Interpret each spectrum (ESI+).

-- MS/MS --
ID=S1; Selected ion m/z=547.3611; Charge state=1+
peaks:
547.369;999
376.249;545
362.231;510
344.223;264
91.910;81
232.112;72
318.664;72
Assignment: No confident match or formula. It comes off at 300 s.

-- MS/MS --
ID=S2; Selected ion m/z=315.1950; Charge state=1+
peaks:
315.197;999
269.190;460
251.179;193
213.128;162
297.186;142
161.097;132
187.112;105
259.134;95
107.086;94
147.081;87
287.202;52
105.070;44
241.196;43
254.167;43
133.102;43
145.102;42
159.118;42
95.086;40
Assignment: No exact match. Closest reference: 7-hydroxy-1,4a-dimethyl-9-oxo-7-propan-2-yl-2,3,4,4b,5,6,10,10a-octahydrophenanthrene-1-carboxylic acid, CC(C)C1(O)C=C2C(=O)CC3C(C)(C(=O)O)CCCC3(C)C2CC1 ([M+H-H2O]+ 317.2111), shifted by -2.0157 (-H2). (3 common, 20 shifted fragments) That gives C20H27O3+. The scaffold is a hypothesis. It comes off at 301 s.
Annotated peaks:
  95.086: C7H11+
  105.070: C8H9+
  107.086: C8H11+
  133.102: C10H13+
  145.102: C11H13+
  147.081: C10H11O+
  159.118: C12H15+
  161.097: C11H13O+
  187.112: C13H15O+
  213.128: C15H17O+
  241.196: C18H25+
  251.179: C19H23+
  269.190: C19H25O+
  297.186: C20H25O2+
  315.197: precursor

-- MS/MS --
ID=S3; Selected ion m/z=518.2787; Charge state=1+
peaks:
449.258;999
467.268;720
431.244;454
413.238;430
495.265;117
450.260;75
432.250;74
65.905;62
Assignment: Unassigned. It comes off at 299 s.

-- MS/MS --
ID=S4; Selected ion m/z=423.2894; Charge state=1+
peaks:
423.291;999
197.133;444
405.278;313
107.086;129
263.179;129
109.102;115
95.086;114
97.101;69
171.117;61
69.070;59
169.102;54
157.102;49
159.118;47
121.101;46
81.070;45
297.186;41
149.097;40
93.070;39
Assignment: Composition C28H39O3+; not identified further. It comes off at 300 s.
Annotated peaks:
  69.070: C5H9+
  81.070: C6H9+
  93.070: C7H9+
  95.086: C7H11+
  97.101: C7H13+
  107.086: C8H11+
  109.102: C8H13+
  121.101: C9H13+
  149.097: C10H13O+
  157.102: C12H13+
  159.118: C12H15+
  169.102: C13H13+
  171.117: C13H15+
  197.133: C15H17+
  297.186: C20H25O2+
  423.291: precursor

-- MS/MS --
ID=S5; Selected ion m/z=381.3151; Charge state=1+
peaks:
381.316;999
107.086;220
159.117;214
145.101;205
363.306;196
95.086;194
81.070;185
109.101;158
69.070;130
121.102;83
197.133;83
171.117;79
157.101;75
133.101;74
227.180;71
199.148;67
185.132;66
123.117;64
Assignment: Composition C27H41O+; not identified further. It comes off at 303 s.
Annotated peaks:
  69.070: C5H9+
  81.070: C6H9+
  95.086: C7H11+
  107.086: C8H11+
  109.101: C8H13+
  121.102: C9H13+
  123.117: C9H15+
  133.101: C10H13+
  145.101: C11H13+
  157.101: C12H13+
  159.117: C12H15+
  171.117: C13H15+
  185.132: C14H17+
  197.133: C15H17+
  199.148: C15H19+
  227.180: C17H23+
  363.306: C27H39+
  381.316: precursor

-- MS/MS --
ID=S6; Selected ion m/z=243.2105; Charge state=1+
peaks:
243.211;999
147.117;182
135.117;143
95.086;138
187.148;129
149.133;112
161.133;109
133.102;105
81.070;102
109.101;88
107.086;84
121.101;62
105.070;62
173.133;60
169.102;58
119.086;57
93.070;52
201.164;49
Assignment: Composition C18H27+; not identified further. It comes off at 305 s.
Annotated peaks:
  81.070: C6H9+
  93.070: C7H9+
  95.086: C7H11+
  105.070: C8H9+
  107.086: C8H11+
  109.101: C8H13+
  119.086: C9H11+
  121.101: C9H13+
  133.102: C10H13+
  135.117: C10H15+
  147.117: C11H15+
  149.133: C11H17+
  161.133: C12H17+
  173.133: C13H17+
  187.148: C14H19+
  201.164: C15H21+
  243.211: precursor

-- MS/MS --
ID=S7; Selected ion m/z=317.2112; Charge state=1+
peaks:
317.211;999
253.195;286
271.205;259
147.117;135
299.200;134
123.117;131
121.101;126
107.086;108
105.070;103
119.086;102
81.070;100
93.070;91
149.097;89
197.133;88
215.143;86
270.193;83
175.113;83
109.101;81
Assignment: Composition C20H29O3+; not identified further. It comes off at 301 s.
Annotated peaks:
  81.070: C6H9+
  93.070: C7H9+
  105.070: C8H9+
  107.086: C8H11+
  109.101: C8H13+
  119.086: C9H11+
  121.101: C9H13+
  123.117: C9H15+
  147.117: C11H15+
  149.097: C10H13O+
  175.113: C12H15O+
  197.133: C15H17+
  215.143: C15H19O+
  253.195: C19H25+
  271.205: C19H27O+
  299.200: C20H27O2+
  317.211: precursor

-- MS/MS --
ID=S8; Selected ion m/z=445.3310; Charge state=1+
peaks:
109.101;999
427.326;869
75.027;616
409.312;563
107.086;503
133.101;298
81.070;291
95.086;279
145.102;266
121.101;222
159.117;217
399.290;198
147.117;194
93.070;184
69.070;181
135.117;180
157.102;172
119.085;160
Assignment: Composition C28H45O4+; not identified further. It comes off at 302 s.
Annotated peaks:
  69.070: C5H9+
  81.070: C6H9+
  93.070: C7H9+
  95.086: C7H11+
  107.086: C8H11+
  109.101: C8H13+
  119.085: C9H11+
  121.101: C9H13+
  133.101: C10H13+
  135.117: C10H15+
  145.102: C11H13+
  147.117: C11H15+
  157.102: C12H13+
  159.117: C12H15+
  399.290: C26H39O3+
  409.312: C28H41O2+

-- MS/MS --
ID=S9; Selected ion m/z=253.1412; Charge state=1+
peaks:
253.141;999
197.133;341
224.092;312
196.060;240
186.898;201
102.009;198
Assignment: No confident match or formula. It comes off at 302 s.

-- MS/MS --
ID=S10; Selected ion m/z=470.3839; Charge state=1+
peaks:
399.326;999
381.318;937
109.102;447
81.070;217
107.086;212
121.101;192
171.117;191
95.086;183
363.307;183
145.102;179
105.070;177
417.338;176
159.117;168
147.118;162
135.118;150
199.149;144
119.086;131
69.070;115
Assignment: C27H52NO5+; most likely C27H48O5 as [M+NH4]+. No structure assigned. It comes off at 304 s.
Chance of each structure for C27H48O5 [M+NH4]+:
  5beta-Bufol, CC(CCCC(C)(O)CO)C1CCC2C3C(O)CC4CC(O)CCC4(C)C3CC(O)C12C, p=0.09
  5alpha-cholestan-3beta,6alpha,8beta,15alpha,24S-triol, CC(C)C(O)CCC(C)C1CC(O)C2C1(C)CCC1C3(C)CCC(O)CC3C(O)CC12O, p=0.06
  something else, p=0.85
Annotated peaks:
  69.070: C5H9+
  81.070: C6H9+
  95.086: C7H11+
  105.070: C8H9+
  107.086: C8H11+
  109.102: C8H13+
  119.086: C9H11+
  121.101: C9H13+
  135.118: C10H15+
  145.102: C11H13+
  159.117: C12H15+
  171.117: C13H15+
  199.149: C15H19+
  399.326: C27H43O2+
  417.338: C27H45O3+

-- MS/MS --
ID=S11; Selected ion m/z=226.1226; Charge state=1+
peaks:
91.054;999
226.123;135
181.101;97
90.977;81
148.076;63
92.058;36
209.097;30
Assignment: Composition C15H16NO+; not identified further. It comes off at 303 s.
Annotated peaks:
  91.054: C7H7+
  148.076: C9H10NO+
  181.101: C14H13+
  226.123: precursor

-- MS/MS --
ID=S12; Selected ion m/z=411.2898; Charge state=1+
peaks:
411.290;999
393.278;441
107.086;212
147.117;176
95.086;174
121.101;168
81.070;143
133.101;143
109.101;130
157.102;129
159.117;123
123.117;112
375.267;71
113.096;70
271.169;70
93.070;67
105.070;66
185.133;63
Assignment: Composition C27H39O3+; not identified further. Class: Steroids and steroid derivatives. It comes off at 300 s.
Annotated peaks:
  81.070: C6H9+
  93.070: C7H9+
  95.086: C7H11+
  105.070: C8H9+
  107.086: C8H11+
  109.101: C8H13+
  113.096: C7H13O+
  121.101: C9H13+
  123.117: C9H15+
  133.101: C10H13+
  147.117: C11H15+
  157.102: C12H13+
  159.117: C12H15+
  185.133: C14H17+
  271.169: C18H23O2+
  393.278: C27H37O2+
  411.290: precursor

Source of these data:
Organism: Rattus norvegicus
Instrument: Q Exactive
Study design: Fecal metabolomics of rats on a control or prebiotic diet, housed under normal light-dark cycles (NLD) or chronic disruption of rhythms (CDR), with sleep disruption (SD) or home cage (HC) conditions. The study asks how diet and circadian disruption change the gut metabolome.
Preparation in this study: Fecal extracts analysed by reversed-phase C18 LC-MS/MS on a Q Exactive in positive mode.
Material: feces
Setting: chronic disruption of rhythms
Treatment: prebiotic diet
Data set: ONR Primary - Rat - fecal
MassIVE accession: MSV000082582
